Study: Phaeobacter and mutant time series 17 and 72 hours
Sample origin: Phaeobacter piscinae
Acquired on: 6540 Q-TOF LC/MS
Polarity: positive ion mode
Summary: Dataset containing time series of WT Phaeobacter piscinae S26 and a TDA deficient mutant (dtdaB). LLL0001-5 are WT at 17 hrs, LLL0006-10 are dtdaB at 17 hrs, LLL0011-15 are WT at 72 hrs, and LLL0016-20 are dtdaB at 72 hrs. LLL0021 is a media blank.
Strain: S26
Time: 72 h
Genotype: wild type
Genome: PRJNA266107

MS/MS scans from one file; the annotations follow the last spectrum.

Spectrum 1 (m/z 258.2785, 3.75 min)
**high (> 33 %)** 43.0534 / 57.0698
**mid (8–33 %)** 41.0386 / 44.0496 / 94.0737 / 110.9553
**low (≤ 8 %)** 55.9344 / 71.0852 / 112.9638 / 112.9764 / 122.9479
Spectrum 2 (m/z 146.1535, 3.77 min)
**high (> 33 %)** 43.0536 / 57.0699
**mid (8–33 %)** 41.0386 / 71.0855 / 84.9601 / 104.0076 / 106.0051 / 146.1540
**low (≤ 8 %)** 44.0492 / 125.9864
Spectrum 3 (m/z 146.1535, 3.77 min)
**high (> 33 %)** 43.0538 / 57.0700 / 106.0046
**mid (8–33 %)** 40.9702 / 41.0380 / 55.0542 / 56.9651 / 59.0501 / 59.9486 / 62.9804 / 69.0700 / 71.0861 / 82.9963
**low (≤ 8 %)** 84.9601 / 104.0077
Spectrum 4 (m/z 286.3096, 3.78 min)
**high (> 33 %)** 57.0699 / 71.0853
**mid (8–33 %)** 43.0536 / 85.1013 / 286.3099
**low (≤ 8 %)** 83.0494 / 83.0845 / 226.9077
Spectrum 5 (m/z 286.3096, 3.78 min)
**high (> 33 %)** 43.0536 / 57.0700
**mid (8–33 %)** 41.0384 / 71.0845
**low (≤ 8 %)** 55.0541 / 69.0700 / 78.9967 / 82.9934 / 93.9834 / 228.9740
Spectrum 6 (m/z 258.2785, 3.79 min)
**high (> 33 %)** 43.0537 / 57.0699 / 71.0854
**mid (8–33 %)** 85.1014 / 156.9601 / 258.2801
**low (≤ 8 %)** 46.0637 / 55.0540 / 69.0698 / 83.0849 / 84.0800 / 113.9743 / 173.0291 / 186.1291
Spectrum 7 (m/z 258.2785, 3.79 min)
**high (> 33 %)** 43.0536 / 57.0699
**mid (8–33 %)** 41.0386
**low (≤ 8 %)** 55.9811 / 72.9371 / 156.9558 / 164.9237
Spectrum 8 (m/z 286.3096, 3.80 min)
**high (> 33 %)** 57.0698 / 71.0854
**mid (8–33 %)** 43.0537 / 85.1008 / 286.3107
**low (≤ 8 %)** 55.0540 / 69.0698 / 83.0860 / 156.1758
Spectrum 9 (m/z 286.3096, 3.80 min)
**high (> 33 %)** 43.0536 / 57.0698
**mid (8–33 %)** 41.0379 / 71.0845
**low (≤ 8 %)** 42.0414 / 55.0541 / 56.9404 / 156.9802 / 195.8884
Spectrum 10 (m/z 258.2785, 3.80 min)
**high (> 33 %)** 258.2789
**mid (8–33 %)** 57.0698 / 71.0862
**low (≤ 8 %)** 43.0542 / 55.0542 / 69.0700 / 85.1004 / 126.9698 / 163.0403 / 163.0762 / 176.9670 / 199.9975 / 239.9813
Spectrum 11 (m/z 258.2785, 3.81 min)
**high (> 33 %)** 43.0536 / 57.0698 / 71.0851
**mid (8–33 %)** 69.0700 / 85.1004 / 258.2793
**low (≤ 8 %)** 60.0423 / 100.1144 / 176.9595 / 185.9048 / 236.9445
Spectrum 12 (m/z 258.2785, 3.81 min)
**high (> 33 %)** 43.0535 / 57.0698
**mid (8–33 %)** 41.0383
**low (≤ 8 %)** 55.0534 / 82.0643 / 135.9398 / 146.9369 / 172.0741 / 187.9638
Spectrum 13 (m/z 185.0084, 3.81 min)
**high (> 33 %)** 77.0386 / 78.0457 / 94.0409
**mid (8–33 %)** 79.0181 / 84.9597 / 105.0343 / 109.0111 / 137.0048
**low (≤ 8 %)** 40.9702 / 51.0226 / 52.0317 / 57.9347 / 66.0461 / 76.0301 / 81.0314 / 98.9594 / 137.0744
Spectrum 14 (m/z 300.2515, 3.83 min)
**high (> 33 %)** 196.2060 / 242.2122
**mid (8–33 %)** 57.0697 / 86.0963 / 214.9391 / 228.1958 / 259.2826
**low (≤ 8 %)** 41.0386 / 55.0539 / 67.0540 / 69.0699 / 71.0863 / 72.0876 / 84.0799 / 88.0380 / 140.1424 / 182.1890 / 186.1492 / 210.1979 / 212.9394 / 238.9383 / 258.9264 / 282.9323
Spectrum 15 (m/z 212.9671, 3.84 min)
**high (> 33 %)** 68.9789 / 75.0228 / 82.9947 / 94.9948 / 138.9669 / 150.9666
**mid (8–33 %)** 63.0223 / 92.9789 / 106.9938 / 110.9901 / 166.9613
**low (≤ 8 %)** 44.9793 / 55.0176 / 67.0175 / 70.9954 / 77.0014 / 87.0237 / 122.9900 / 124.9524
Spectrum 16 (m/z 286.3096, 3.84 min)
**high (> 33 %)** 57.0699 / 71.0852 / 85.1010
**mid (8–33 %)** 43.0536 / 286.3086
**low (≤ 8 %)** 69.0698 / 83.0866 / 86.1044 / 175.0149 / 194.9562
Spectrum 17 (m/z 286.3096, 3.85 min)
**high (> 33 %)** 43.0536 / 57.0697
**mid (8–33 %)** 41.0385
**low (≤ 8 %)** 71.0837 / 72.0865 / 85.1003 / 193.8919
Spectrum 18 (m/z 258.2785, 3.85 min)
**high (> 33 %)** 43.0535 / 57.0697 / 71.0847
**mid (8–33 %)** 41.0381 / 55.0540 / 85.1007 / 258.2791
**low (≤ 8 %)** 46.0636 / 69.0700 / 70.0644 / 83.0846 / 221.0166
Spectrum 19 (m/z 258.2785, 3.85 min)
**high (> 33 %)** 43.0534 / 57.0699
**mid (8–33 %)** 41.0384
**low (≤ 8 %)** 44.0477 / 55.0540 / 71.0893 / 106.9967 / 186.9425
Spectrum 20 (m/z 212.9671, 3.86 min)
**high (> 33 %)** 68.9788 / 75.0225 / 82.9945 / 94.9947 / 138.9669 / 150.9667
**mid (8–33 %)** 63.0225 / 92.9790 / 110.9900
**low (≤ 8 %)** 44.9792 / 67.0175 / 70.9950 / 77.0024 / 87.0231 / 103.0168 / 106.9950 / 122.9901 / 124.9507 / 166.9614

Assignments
1 (258.2785): Ion formula C16H36NO+; adduct and structure open.
Peak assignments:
  71.0852: C5H11+
  57.0698: C4H9+
  44.0496: C2H6N+
  43.0534: C3H7+
  41.0386: C3H5+
2 (146.1535): Ion formula C8H20NO+; adduct and structure open.
Peak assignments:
  146.1540: precursor
  71.0855: C5H11+
  57.0699: C4H9+
  44.0492: C2H6N+
  43.0536: C3H7+
  41.0386: C3H5+
3 (146.1535): Ion formula C8H20NO+; adduct and structure open.
Peak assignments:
  71.0861: C5H11+
  69.0700: C5H9+
  59.0501: C3H7O+
  57.0700: C4H9+
  55.0542: C4H7+
  43.0538: C3H7+
  41.0380: C3H5+
4 (286.3096): Ion formula C18H40NO+; adduct and structure open.
Peak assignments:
  286.3099: precursor
  85.1013: C6H13+
  83.0845: C6H11+
  71.0853: C5H11+
  57.0699: C4H9+
  43.0536: C3H7+
5 (286.3096): Ion formula C18H40NO+; adduct and structure open.
Peak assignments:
  71.0845: C5H11+
  57.0700: C4H9+
  55.0541: C4H7+
  43.0536: C3H7+
  41.0384: C3H5+
6 (258.2785): Ion formula C16H36NO+; adduct and structure open.
Peak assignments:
  258.2801: precursor
  85.1014: C6H13+
  84.0800: C5H10N+
  83.0849: C6H11+
  71.0854: C5H11+
  69.0698: C5H9+
  57.0699: C4H9+
  55.0540: C4H7+
  43.0537: C3H7+
7 (258.2785): Ion formula C16H36NO+; adduct and structure open.
Peak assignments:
  57.0699: C4H9+
  43.0536: C3H7+
  41.0386: C3H5+
8 (286.3096): Ion formula C18H40NO+; adduct and structure open.
Peak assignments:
  286.3107: precursor
  85.1008: C6H13+
  83.0860: C6H11+
  71.0854: C5H11+
  69.0698: C5H9+
  57.0698: C4H9+
  43.0537: C3H7+
9 (286.3096): Ion formula C18H40NO+; adduct and structure open.
Peak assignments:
  71.0845: C5H11+
  57.0698: C4H9+
  55.0541: C4H7+
  43.0536: C3H7+
  41.0379: C3H5+
10 (258.2785): Ion formula C16H36NO+; adduct and structure open.
Peak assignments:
  258.2789: precursor
  85.1004: C6H13+
  71.0862: C5H11+
  69.0700: C5H9+
  57.0698: C4H9+
  55.0542: C4H7+
  43.0542: C3H7+
11 (258.2785): Ion formula C16H36NO+; adduct and structure open.
Peak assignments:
  258.2793: precursor
  85.1004: C6H13+
  71.0851: C5H11+
  69.0700: C5H9+
  57.0698: C4H9+
  43.0536: C3H7+
12 (258.2785): Ion formula C16H36NO+; adduct and structure open.
Peak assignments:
  57.0698: C4H9+
  55.0534: C4H7+
  43.0535: C3H7+
  41.0383: C3H5+
13 (185.0084): Level 4: C8H9OS2+.
Peak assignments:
  137.0048: C7H5OS+
  109.0111: C6H5S+
  105.0343: C7H5O+
  94.0409: C6H6O+•
  79.0181: C5H3O+
  78.0457: C6H6+•
  77.0386: C6H5+
14 (300.2515): C17H34NO3+; most likely C17H33NO3 as [M+H]+. No structure assigned.
Peak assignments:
  242.2122: C14H28NO2+
  228.1958: C13H26NO2+
  196.2060: C13H26N+
  182.1890: C12H24N+
  86.0963: C5H12N+
  67.0540: C5H7+
  57.0697: C4H9+
  55.0539: C4H7+
15 (212.9671): Putatively Tropodithietic Acid (C8H4O3S2, [M+H]+): O=C(O)c1c(=O)cccc2ssc12.
Peak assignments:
  110.9901: C5H3OS+
  94.9948: C5H3S+
  82.9947: C4H3S+
  68.9789: C3HS+
  67.0175: C4H3O+
  63.0223: C5H3+
  44.9793: CHS+
16 (286.3096): Ion formula C18H40NO+; adduct and structure open.
Peak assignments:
  286.3086: precursor
  85.1010: C6H13+
  71.0852: C5H11+
  69.0698: C5H9+
  57.0699: C4H9+
  43.0536: C3H7+
17 (286.3096): Ion formula C18H40NO+; adduct and structure open.
Peak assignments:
  57.0697: C4H9+
  43.0536: C3H7+
  41.0385: C3H5+
18 (258.2785): Ion formula C16H36NO+; adduct and structure open.
Peak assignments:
  258.2791: precursor
  85.1007: C6H13+
  71.0847: C5H11+
  70.0644: C4H8N+
  57.0697: C4H9+
  55.0540: C4H7+
  43.0535: C3H7+
  41.0381: C3H5+
19 (258.2785): Ion formula C16H36NO+; adduct and structure open.
Peak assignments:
  57.0699: C4H9+
  55.0540: C4H7+
  43.0534: C3H7+
  41.0384: C3H5+
20 (212.9671): [M+H]+, C8H4O3S2, O=C(O)c1c(=O)cccc2ssc12, Tropodithietic Acid [level 2].
Peak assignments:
  110.9900: C5H3OS+
  94.9947: C5H3S+
  82.9945: C4H3S+
  68.9788: C3HS+
  67.0175: C4H3O+
  63.0225: C5H3+
  44.9792: CHS+
